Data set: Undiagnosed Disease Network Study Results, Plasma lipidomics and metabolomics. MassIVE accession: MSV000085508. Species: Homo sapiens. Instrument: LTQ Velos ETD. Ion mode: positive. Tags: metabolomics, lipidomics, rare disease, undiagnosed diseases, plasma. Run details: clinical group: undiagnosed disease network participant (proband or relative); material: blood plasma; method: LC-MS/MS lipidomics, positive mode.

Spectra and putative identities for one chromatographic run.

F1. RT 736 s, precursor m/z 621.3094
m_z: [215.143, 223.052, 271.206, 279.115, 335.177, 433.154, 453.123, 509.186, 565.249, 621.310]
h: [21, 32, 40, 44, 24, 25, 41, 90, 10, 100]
ann: ["C15H19O+", "C11H12O3P+", "C19H27O+", "C15H20O3P+", "C19H28O3P+", "C19H31O7P2+ loss of C14H20", "C21H27O7P2+ loss of C12H24", "C25H35O7P2+ loss of C8H16", "C29H43O7P2+ loss of C4H8", "precursor"]
Identity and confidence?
Ion C33H51O7P2+, likely [M+H]+ of C33H50O7P2; structure open. Likely class: Benzene and substituted derivatives.
Structure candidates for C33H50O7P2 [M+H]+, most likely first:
CC(C)(C)c1ccc(OP2OCC3(CO2)COP(=O)(Oc2ccc(C(C)(C)C)cc2C(C)(C)C)OC3)c(C(C)(C)C)c1, p=0.30
CC(C)(C)c1ccc(OP2(=O)OCC3(CO2)COP(=O)(c2ccc(C(C)(C)C)cc2C(C)(C)C)OC3)c(C(C)(C)C)c1 (in silico), p=0.04
none of these, p=0.66

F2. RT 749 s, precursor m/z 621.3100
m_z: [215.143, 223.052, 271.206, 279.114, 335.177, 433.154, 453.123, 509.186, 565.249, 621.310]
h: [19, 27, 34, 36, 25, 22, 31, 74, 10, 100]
ann: ["C15H19O+", "C11H12O3P+", "C19H27O+", "C15H20O3P+", "C19H28O3P+", "C19H31O7P2+ loss of C14H20", "C21H27O7P2+ loss of C12H24", "C25H35O7P2+ loss of C8H16", "C29H43O7P2+ loss of C4H8", "precursor"]
What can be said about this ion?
Ion C33H51O7P2+, likely [M+H]+ of C33H50O7P2; structure open. Likely class: Benzene and substituted derivatives.
Structure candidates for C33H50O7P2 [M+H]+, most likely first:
CC(C)(C)c1ccc(OP2OCC3(CO2)COP(=O)(Oc2ccc(C(C)(C)C)cc2C(C)(C)C)OC3)c(C(C)(C)C)c1, p=0.30
CC(C)(C)c1ccc(OP2(=O)OCC3(CO2)COP(=O)(c2ccc(C(C)(C)C)cc2C(C)(C)C)OC3)c(C(C)(C)C)c1 (in silico), p=0.04
none of these, p=0.66

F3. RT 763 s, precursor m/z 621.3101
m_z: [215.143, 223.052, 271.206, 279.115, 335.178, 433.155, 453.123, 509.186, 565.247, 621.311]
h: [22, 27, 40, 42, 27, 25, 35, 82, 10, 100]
ann: ["C15H19O+", "C11H12O3P+", "C19H27O+", "C15H20O3P+", "C19H28O3P+", "C19H31O7P2+ loss of C14H20", "C21H27O7P2+ loss of C12H24", "C25H35O7P2+ loss of C8H16", "C29H43O7P2+ loss of C4H8", "precursor"]
Which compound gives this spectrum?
Ion C33H51O7P2+, likely [M+H]+ of C33H50O7P2; structure open. Likely class: Benzene and substituted derivatives.
Structure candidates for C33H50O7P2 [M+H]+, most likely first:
CC(C)(C)c1ccc(OP2OCC3(CO2)COP(=O)(Oc2ccc(C(C)(C)C)cc2C(C)(C)C)OC3)c(C(C)(C)C)c1, p=0.30
CC(C)(C)c1ccc(OP2(=O)OCC3(CO2)COP(=O)(c2ccc(C(C)(C)C)cc2C(C)(C)C)OC3)c(C(C)(C)C)c1 (in silico), p=0.04
none of these, p=0.66

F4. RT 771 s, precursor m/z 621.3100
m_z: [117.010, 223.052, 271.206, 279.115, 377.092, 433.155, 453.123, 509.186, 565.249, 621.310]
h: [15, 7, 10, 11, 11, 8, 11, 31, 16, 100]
ann: [null, "C11H12O3P+", "C19H27O+", "C15H20O3P+", "C15H23O7P2+", "C19H31O7P2+ loss of C14H20", "C21H27O7P2+ loss of C12H24", "C25H35O7P2+ loss of C8H16", "C29H43O7P2+ loss of C4H8", "precursor"]
What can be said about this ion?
Ion C33H51O7P2+, likely [M+H]+ of C33H50O7P2; structure open. Likely class: Benzene and substituted derivatives.
Structure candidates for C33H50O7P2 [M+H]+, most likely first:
CC(C)(C)c1ccc(OP2OCC3(CO2)COP(=O)(Oc2ccc(C(C)(C)C)cc2C(C)(C)C)OC3)c(C(C)(C)C)c1, p=0.30
CC(C)(C)c1ccc(OP2(=O)OCC3(CO2)COP(=O)(c2ccc(C(C)(C)C)cc2C(C)(C)C)OC3)c(C(C)(C)C)c1 (in silico), p=0.04
none of these, p=0.66

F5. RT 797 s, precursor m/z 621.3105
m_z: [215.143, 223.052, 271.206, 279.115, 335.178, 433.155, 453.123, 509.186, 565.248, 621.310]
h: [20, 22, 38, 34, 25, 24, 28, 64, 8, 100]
ann: ["C15H19O+", "C11H12O3P+", "C19H27O+", "C15H20O3P+", "C19H28O3P+", "C19H31O7P2+ loss of C14H20", "C21H27O7P2+ loss of C12H24", "C25H35O7P2+ loss of C8H16", "C29H43O7P2+ loss of C4H8", "precursor"]
Which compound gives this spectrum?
Ion C33H51O7P2+, likely [M+H]+ of C33H50O7P2; structure open. Likely class: Benzene and substituted derivatives.
Structure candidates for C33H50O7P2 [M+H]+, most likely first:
CC(C)(C)c1ccc(OP2OCC3(CO2)COP(=O)(Oc2ccc(C(C)(C)C)cc2C(C)(C)C)OC3)c(C(C)(C)C)c1, p=0.30
CC(C)(C)c1ccc(OP2(=O)OCC3(CO2)COP(=O)(c2ccc(C(C)(C)C)cc2C(C)(C)C)OC3)c(C(C)(C)C)c1 (in silico), p=0.04
none of these, p=0.66

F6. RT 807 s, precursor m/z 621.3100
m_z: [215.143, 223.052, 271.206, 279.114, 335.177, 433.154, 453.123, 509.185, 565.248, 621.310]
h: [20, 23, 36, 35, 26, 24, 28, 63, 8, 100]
ann: ["C15H19O+", "C11H12O3P+", "C19H27O+", "C15H20O3P+", "C19H28O3P+", "C19H31O7P2+ loss of C14H20", "C21H27O7P2+ loss of C12H24", "C25H35O7P2+ loss of C8H16", "C29H43O7P2+ loss of C4H8", "precursor"]
What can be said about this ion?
Ion C33H51O7P2+, likely [M+H]+ of C33H50O7P2; structure open. Likely class: Benzene and substituted derivatives.
Structure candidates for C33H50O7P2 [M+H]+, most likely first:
CC(C)(C)c1ccc(OP2OCC3(CO2)COP(=O)(Oc2ccc(C(C)(C)C)cc2C(C)(C)C)OC3)c(C(C)(C)C)c1, p=0.30
CC(C)(C)c1ccc(OP2(=O)OCC3(CO2)COP(=O)(c2ccc(C(C)(C)C)cc2C(C)(C)C)OC3)c(C(C)(C)C)c1 (in silico), p=0.04
none of these, p=0.66

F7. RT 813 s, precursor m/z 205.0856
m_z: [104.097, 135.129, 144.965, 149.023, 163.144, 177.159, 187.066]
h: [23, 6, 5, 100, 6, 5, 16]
ann: [null, null, null, "C8H5O3+ loss of C4H8", null, null, null]
What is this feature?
Best ion formula, uncertain: C12H13O3+.

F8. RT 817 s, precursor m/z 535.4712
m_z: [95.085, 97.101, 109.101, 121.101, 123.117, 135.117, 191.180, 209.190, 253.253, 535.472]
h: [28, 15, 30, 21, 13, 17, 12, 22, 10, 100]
ann: ["C7H11+", "C7H13+", "C8H13+", "C9H13+", "C9H15+", "C10H15+", "C14H23+", "C14H25O+", "C17H33O+", "precursor"]
What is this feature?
Ion formula C34H63O4+; adduct and structure open. Likely class: Glycerolipids.

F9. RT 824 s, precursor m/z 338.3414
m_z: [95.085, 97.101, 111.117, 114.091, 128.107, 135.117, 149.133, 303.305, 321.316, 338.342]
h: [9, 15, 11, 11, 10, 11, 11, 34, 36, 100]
ann: [null, "C7H13+", "C8H15+", "C6H12NO+", "C7H14NO+", "C10H15+", "C11H17+ loss of C11H27NO", "C22H39+ loss of H2O + NH3", "C22H41O+ loss of NH3", "precursor"]
What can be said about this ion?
FA 22:1 amide, C22H43NO, [M+H]+ (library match). Class: fatty acid amide.

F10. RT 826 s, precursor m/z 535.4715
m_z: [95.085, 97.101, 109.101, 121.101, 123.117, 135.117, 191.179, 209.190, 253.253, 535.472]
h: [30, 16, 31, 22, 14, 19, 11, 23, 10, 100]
ann: ["C7H11+", "C7H13+", "C8H13+", "C9H13+", "C9H15+", "C10H15+", "C14H23+", "C14H25O+", "C17H33O+", "precursor"]
Which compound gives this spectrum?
Ion formula C34H63O4+; adduct and structure open. Likely class: Glycerolipids.

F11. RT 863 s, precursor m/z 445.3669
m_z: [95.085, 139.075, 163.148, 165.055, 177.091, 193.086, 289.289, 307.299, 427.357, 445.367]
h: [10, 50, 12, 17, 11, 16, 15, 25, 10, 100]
ann: ["C7H11+", "C8H11O2+", "C12H19+", "C9H9O3+", "C11H13O2+", "C11H13O3+", "C21H37+ loss of C8H12O3", "C21H39O+ loss of C8H10O2", "C29H47O2+ loss of H2O", "precursor"]
Which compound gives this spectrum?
Ion formula C29H49O3+; adduct and structure open.

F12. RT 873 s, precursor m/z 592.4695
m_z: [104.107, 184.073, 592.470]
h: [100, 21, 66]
ann: ["C5H14NO+", "C5H15NO4P+", "precursor"]
What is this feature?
Lipid LPC O-24:1 (C32H66NO6P, [M+H]+); chains and positions are not fixed.

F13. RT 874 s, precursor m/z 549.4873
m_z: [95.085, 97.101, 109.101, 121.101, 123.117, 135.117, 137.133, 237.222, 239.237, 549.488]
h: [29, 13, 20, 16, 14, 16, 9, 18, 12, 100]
ann: ["C7H11+", "C7H13+", "C8H13+", "C9H13+", "C9H15+", "C10H15+", "C10H17+", "C16H29O+", "C16H31O+", "precursor"]
What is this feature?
Ion C35H65O4+, likely [M+H-H2O]+ of C35H66O5; structure open. Likely class: Glycerolipids.

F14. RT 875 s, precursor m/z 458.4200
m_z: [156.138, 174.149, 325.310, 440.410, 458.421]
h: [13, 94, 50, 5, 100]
ann: ["C9H18NO+", "C9H20NO2+", "C21H41O2+ loss of C6H15NO2", "C27H54NO3+ loss of H2O", "precursor"]
Annotation?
Ion C27H56NO4+, likely [M+H]+ of C27H55NO4; structure open. Likely class: Fatty Acyls.
Structure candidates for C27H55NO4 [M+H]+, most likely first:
CCCCCCCCCCCCCCCCCC(=O)OC(C)CN(CC(C)O)CC(C)O (in silico), p=0.10
none of these, p=0.90

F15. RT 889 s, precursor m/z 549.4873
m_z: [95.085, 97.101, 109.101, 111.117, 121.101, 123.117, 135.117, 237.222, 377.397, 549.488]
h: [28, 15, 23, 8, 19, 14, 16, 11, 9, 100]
ann: ["C7H11+", "C7H13+", "C8H13+", "C8H15+", "C9H13+", "C9H15+", "C10H15+", "C16H29O+", null, "precursor"]
What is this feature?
Ion C35H65O4+, likely [M+H-H2O]+ of C35H66O5; structure open. Likely class: Glycerolipids.

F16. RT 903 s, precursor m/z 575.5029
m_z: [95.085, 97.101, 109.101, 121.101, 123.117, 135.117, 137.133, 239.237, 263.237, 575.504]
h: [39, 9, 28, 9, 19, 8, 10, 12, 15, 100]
ann: ["C7H11+", "C7H13+", "C8H13+", "C9H13+", "C9H15+", "C10H15+", "C10H17+", "C16H31O+", "C18H31O+", "precursor"]
Which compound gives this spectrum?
Ion formula C37H67O4+; adduct and structure open. Likely class: Glycerolipids.

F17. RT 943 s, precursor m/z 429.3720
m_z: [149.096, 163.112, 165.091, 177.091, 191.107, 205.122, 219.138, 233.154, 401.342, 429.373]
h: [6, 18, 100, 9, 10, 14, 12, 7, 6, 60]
ann: ["C10H13O+", "C11H15O+", "C10H13O2+", "C11H13O2+", "C12H15O2+", "C13H17O2+", "C14H19O2+", "C15H21O2+ loss of C14H28", "C27H45O2+ loss of C2H4", "precursor"]
What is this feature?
Ion formula C29H49O2+; adduct and structure open. Likely class: Prenol lipids.

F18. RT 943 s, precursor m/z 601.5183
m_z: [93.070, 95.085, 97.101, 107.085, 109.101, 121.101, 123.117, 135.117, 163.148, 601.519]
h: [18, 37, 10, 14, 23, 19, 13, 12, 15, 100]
ann: ["C7H9+", "C7H11+", "C7H13+", "C8H11+", "C8H13+", "C9H13+", "C9H15+", "C10H15+", "C12H19+", "precursor"]
Annotation?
Ion C39H69O4+, likely [M+H-H2O]+ of C39H70O5; structure open. Likely class: Glycerolipids.

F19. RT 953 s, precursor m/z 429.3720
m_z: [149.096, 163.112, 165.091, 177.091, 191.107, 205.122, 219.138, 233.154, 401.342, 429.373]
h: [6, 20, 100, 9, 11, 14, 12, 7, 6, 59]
ann: ["C10H13O+", "C11H15O+", "C10H13O2+", "C11H13O2+", "C12H15O2+", "C13H17O2+", "C14H19O2+", "C15H21O2+ loss of C14H28", "C27H45O2+ loss of C2H4", "precursor"]
Best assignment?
Ion formula C29H49O2+; adduct and structure open. Likely class: Prenol lipids.

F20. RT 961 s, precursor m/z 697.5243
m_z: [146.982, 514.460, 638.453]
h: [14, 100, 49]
ann: ["C2H5NaO4P+", null, "C34H66NNaO6P+ loss of C3H9N"]
What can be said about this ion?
Lipid SM 32:1;O2 (C37H75N2O6P, [M+Na]+); chains and positions are not fixed.

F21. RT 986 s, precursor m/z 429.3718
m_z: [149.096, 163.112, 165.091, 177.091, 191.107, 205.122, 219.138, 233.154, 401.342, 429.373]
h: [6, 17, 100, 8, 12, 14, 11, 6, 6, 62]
ann: ["C10H13O+", "C11H15O+", "C10H13O2+", "C11H13O2+", "C12H15O2+", "C13H17O2+", "C14H19O2+", "C15H21O2+ loss of C14H28", "C27H45O2+ loss of C2H4", "precursor"]
Best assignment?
Ion formula C29H49O2+; adduct and structure open. Likely class: Prenol lipids.

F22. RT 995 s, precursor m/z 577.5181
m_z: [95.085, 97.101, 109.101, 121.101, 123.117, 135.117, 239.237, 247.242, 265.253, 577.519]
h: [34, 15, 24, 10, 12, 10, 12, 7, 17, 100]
ann: ["C7H11+", "C7H13+", "C8H13+", "C9H13+", "C9H15+", "C10H15+", "C16H31O+", "C18H31+", "C18H33O+", "precursor"]
What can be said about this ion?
Ion formula C37H69O4+; adduct and structure open. Likely class: Glycerolipids.

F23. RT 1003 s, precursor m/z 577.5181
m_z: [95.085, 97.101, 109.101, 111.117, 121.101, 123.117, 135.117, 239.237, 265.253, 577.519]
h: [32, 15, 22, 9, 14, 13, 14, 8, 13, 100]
ann: ["C7H11+", "C7H13+", "C8H13+", "C8H15+", "C9H13+", "C9H15+", "C10H15+", "C16H31O+", "C18H33O+", "precursor"]
Identity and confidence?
Ion formula C37H69O4+; adduct and structure open. Likely class: Glycerolipids.

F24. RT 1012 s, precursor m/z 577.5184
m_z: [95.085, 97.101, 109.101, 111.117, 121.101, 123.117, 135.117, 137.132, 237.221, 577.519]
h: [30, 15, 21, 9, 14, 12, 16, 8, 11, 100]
ann: ["C7H11+", "C7H13+", "C8H13+", "C8H15+", "C9H13+", "C9H15+", "C10H15+", "C10H17+", "C16H29O+", "precursor"]
What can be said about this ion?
Ion formula C37H69O4+; adduct and structure open. Likely class: Glycerolipids.

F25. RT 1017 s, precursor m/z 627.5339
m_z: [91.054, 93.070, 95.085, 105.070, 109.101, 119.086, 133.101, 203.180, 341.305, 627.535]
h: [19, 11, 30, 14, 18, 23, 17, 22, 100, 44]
ann: ["C7H7+", "C7H9+", "C7H11+", "C8H9+", "C8H13+", "C9H11+", "C10H13+", "C15H23+", "C21H41O3+", "precursor"]
Identity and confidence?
Ion formula C41H71O4+; adduct and structure open. Likely class: Glycerolipids.

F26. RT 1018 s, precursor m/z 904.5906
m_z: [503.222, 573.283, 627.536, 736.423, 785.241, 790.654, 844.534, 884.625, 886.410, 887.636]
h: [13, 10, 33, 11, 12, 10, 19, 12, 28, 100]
ann: [null, "C28H46O10P+", "C41H71O4+", null, null, null, "C44H79NO12P+ loss of C3H8O", null, null, null]
Annotation?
Lipid: PI 38:4 (C47H83O13P, [M+NH4]+). Only the total of carbons and double bonds is known.

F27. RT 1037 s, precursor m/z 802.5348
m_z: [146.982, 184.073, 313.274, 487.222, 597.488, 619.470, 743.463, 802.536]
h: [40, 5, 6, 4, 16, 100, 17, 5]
ann: ["C2H5NaO4P+", null, "C19H37O3+", "C25H37NaO6P+", "C39H65O4+", null, "C41H69NaO8P+ loss of C3H9N", "precursor"]
Identity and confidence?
Ion C44H78NNaO8P+, likely [M+Na]+ of C44H78NO8P; structure open. Likely class: Glycerophospholipids.

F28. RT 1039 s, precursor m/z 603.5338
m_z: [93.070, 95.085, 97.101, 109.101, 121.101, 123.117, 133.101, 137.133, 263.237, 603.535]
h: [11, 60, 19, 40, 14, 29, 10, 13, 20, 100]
ann: ["C7H9+", "C7H11+", "C7H13+", "C8H13+", "C9H13+", "C9H15+", "C10H13+", "C10H17+", "C18H31O+", "precursor"]
Which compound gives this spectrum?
Ion C39H71O4+, likely [M+H-H2O]+ of C39H72O5; structure open. Likely class: Glycerolipids.

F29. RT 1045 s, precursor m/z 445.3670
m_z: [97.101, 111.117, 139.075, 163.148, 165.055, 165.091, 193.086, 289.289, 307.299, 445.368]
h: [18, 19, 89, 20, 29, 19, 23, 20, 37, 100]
ann: ["C7H13+", "C8H15+", "C8H11O2+", "C12H19+", "C9H9O3+", "C10H13O2+", "C11H13O3+", "C21H37+ loss of C8H12O3", "C21H39O+ loss of C8H10O2", "precursor"]
What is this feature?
Ion formula C29H49O3+; adduct and structure open.

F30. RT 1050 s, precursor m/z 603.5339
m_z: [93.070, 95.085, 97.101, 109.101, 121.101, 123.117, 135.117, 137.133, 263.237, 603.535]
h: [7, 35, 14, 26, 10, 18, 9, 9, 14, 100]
ann: ["C7H9+", "C7H11+", "C7H13+", "C8H13+", "C9H13+", "C9H15+", "C10H15+", "C10H17+", "C18H31O+", "precursor"]
Which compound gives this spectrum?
Ion C39H71O4+, likely [M+H-H2O]+ of C39H72O5; structure open. Likely class: Glycerolipids.
